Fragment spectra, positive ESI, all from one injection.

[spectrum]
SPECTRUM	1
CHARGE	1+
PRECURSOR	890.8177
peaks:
605.5839; 100 C40H77O3+ / 591.5586; 82 / 577.5513; 80 / 603.5347; 80 C39H71O4+ / 95.0852; 33 C7H11+
589.5254; 23 / 97.1011; 22 C7H13+ / 604.5436; 22 / 617.5560; 20 / 135.1169; 19 C10H15+
109.1010; 18 C8H13+ / 111.1169; 15 C8H15+ / 279.2690; 13 / 99.1173; 13 C7H15+ / 121.1013; 12 C9H13+
123.1173; 12 C9H15+ / 593.5880; 11 / 107.0855; 9 C8H11+
Result: The ion is C56H108NO6+. Estimated probability 0.98. Observed at 1301 s. Energy setting: 30.

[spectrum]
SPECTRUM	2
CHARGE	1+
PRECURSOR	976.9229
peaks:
618.5531; 100 / 662.6151; 98 / 677.6337; 92 / 663.6197; 89 / 676.6331; 75
619.5562; 63 / 109.1008; 32 C8H13+ / 617.5522; 29 / 675.6288; 28 C44H83O4+ / 691.6517; 28
135.1167; 22 C10H15+ / 690.6500; 22 / 661.6118; 22 C43H81O4+ / 123.1167; 21 C9H15+ / 121.1009; 20 C9H13+
590.5183; 18 / 111.1169; 15 C8H15+ / 110.1045; 14
Result: [M+NH4]+ of TG 59:1, C62H118O6 (rule-based lipid annotation). Observed at 1306 s. Energy setting: 30.

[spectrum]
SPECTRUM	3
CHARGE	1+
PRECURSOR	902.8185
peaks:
617.5503; 100 C40H73O4+ / 95.0853; 12 C7H11+ / 268.2994; 9 C18H38N+ / 109.1008; 9 C8H13+ / 603.5369; 8
97.1010; 7 C7H13+ / 265.2527; 7 C18H33O+ / 589.5211; 6 / 618.5549; 6 / 121.1007; 6 C9H13+
135.1164; 5 C10H15+ / 123.1166; 5 C9H15+ / 149.1323; 3 / 111.1170; 3 / 247.2417; 3
163.1478; 2 / 279.2679; 2 / 107.0855; 2
Result: Best ion formula, uncertain: C57H108NO6+. Observed at 1301 s. Energy setting: 30.

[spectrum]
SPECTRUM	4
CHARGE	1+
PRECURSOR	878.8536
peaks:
579.5715; 100 C38H75O3+ / 591.5539; 79 / 95.0853; 14 C7H11+ / 592.5480; 13 / 577.5197; 12
97.1013; 10 C7H13+ / 593.5480; 10 C38H73O4+ / 580.5709; 9 / 109.1011; 9 C8H13+ / 578.5303; 8
503.8896; 7 / 135.1178; 6 / 127.1494; 6 / 439.9086; 6 / 236.9248; 6
Result: C56H112NO5+; most likely C56H108O5 as [M+NH4]+. No structure assigned. Estimated probability 0.91. Observed at 1301 s. Energy setting: 30.

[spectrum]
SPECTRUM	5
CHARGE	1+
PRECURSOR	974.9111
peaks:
675.6280; 100 C44H83O4+ / 617.5515; 33 / 603.5353; 30 C39H71O4+ / 661.6114; 29 C43H81O4+ / 689.6464; 20
109.1009; 19 C8H13+ / 589.5181; 19 C38H69O4+ / 676.6330; 14 / 647.5969; 13 C42H79O4+ / 265.2527; 13 C18H33O+
123.1168; 12 C9H15+ / 121.1010; 11 C9H13+ / 111.1164; 10 C8H15+ / 135.1169; 10 C10H15+ / 631.5657; 10 C41H75O4+
677.6402; 9 / 149.1324; 7 C11H17+ / 561.4897; 5
Result: Level 3: TG 59:2 | C62H116O6 | [M+NH4]+. Sum composition; the individual chains are not resolved. Observed at 1304 s. Energy setting: 30.

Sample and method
Instrument: Thermo Orbitrap ID-X Tribrid
This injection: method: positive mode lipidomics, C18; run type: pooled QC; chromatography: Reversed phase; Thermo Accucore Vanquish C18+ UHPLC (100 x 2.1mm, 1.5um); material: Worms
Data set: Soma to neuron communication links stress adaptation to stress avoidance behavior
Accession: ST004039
